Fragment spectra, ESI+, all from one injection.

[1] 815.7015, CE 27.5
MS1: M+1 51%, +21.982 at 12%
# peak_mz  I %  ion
86.0972  5  C5H12N+
184.0738  100  C5H15NO4P+
Annotation?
[M+H]+ of SM 42:1;O2, C47H95N2O6P (rule-based lipid annotation). Sum composition; the individual chains are not resolved. Retention 976 s.

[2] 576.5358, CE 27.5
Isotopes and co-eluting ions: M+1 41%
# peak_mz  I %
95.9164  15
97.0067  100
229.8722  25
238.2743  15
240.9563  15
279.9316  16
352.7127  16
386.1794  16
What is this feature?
No annotation. Retention 1015 s.

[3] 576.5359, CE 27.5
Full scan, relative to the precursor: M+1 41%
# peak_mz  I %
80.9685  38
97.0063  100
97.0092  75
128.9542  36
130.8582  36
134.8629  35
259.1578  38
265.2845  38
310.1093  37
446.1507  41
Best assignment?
No confident match or formula. Retention 1058 s.

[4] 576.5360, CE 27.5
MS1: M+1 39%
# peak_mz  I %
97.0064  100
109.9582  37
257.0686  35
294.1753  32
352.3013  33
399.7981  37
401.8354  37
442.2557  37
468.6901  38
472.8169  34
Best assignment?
No annotation. Retention 1146 s.

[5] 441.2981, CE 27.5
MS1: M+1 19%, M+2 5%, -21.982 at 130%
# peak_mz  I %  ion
89.0604  6
97.0059  7
123.0419  4  C5H8NaO2+
137.0577  4  C6H10NaO2+
169.0005  8
171.0059  3
199.9960  4
215.2202  4
315.1567  9  C17H24NaO4+
441.2981  100  C26H42NaO4+ (precursor)
Which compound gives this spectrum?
Likely formula C26H42O4 ([M+Na]+, ion C26H42NaO4+). Likely class: Benzene and substituted derivatives. This ion alone may not settle the call. Confidence 0.92. Retention 1260 s.

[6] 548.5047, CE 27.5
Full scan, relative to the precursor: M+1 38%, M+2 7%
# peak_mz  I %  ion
57.0708  8  C4H9+
71.0863  6  C5H11+
85.1019  5  C6H13+
107.0497  83  C7H7O+
149.0600  100  C9H9O2+
163.1120  10  C11H15O+
167.0706  26  C9H11O3+
216.9230  4
218.9200  4
227.1280  9
Identity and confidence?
Composition C35H66NO3+; not identified further. Likely class: Fatty Acyls. Confidence 0.99. Retention 1280 s.

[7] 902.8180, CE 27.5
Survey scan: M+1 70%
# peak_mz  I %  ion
69.0707  10  C5H9+
81.0706  18  C6H9+
83.0863  14  C6H11+
95.0862  15  C7H11+
97.1018  9  C7H13+
109.1017  14  C8H13+
121.1016  11  C9H13+
135.1172  10  C10H15+
265.2531  16  C18H33O+
603.5359  100  C39H71O4+
What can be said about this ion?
[M+NH4]+ of TG 54:3, C57H104O6 (rule-based lipid annotation). Only the total of carbons and double bonds is known. Retention 1289 s.

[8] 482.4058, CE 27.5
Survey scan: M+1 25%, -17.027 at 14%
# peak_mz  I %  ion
89.0604  100
90.9772  7
97.0066  7
133.0862  100
149.1177  13  C7H17O3+
177.1125  28
195.1229  6  C8H19O5+
218.9199  6
239.1494  7  C10H23O6+
283.1754  28  C12H27O7+
What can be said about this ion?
Likely formula C25H52O7 ([M+NH4]+, ion C25H56NO7+). Likely class: Organooxygen compounds. Confidence 0.90. Retention 1329 s.
Structure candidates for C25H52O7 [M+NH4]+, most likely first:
- 0.27 CCCCCCCCCCCCCOCCOCCOCCOCCOCCOCCO
- 0.08 CCCCCCCCCCCC(C)OCCOCCOCCOCCOCCOCCO (in silico)
- 0.65 not listed

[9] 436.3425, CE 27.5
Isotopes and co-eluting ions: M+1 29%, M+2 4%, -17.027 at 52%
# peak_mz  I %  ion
57.0707  17  C4H9+
71.0863  33  C5H11+
74.0972  22
96.9223  22
149.0236  100  C8H5O3+
164.9207  11
167.0342  31  C8H7O4+
191.0707  12  C11H11O3+
209.0810  22  C11H13O4+
232.9085  31
What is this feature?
Composition C26H46NO4+; not identified further. Likely class: Benzene and substituted derivatives. Confidence 1.00. Retention 1389 s.

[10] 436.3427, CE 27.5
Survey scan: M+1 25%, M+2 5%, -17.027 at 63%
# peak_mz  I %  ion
57.0708  18  C4H9+
71.0863  26  C5H11+
74.0972  21
96.9223  20
97.0066  20
149.0235  100  C8H5O3+
167.0344  34  C8H7O4+
191.0704  17  C11H11O3+
209.0811  20  C11H13O4+
232.9082  30
Best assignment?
Composition C26H46NO4+; not identified further. Likely class: Benzene and substituted derivatives. Confidence 1.00. Retention 1431 s.

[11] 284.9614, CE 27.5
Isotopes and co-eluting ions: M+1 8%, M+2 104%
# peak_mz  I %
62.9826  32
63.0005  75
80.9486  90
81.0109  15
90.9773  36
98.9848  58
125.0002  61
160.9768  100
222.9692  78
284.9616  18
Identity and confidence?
[M+H]+ of C6H12Cl3O4P: Tris(2-chloroethyl) phosphate, O=P(OCCCl)(OCCCl)OCCCl. Likely class: Organic phosphoric acids and derivatives. Confidence 0.99. Retention 1434 s.
Structure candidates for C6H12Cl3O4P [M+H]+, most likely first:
- 0.99 Tris(2-chloroethyl) phosphate, O=P(OCCCl)(OCCCl)OCCCl
- 0.01 not listed

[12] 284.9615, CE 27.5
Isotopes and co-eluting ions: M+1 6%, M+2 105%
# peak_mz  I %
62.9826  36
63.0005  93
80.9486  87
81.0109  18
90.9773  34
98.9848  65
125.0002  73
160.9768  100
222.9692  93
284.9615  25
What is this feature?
[M+H]+ of C6H12Cl3O4P: Tris(2-chloroethyl) phosphate, O=P(OCCCl)(OCCCl)OCCCl. Likely class: Organic phosphoric acids and derivatives. Confidence 0.99. Retention 1519 s.
Structure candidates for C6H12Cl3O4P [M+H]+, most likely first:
- 0.99 Tris(2-chloroethyl) phosphate, O=P(OCCCl)(OCCCl)OCCCl
- 0.01 not listed

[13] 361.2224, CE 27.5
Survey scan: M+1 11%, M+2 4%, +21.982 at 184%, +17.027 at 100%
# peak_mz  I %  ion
57.0707  3  C4H9+ (*CCCC)
80.9485  3
97.0075  4
107.9673  3
129.0186  100  C5H5O4+
157.0132  8  C6H5O5+
185.0812  58  C9H13O4+
189.0760  4
245.1389  8
What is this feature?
[M+H]+, C18H32O7, CCCCOC(=O)CC(O)(CC(=O)OCCCC)C(=O)OCCCC, Tributyl citrate [level 2]. Class: Carboxylic acids and derivatives. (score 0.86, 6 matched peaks). Retention 1623 s.

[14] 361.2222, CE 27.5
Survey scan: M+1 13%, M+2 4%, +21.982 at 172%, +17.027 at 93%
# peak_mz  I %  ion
57.0707  3  C4H9+ (*CCCC)
97.0064  4
129.0186  100  C5H5O4+
157.0136  6  C6H5O5+
185.0811  59  C9H13O4+
189.0760  4
245.1389  9
What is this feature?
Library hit: Tributyl citrate; C18H32O7; [M+H]+; CCCCOC(=O)CC(O)(CC(=O)OCCCC)C(=O)OCCCC. Stereochemistry is not determined. Compound class: Carboxylic acids and derivatives. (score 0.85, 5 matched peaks). Retention 1666 s.

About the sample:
Organism: Homo sapiens
Instrument: Thermo Q Exactive Orbitrap
Material: Adipocyte spheroids
Treatment: adipogenic differentiation cocktail
Time: day 0
Extract: ACN phase
Method: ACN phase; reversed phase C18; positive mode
Strain: TERT-hWA
Project: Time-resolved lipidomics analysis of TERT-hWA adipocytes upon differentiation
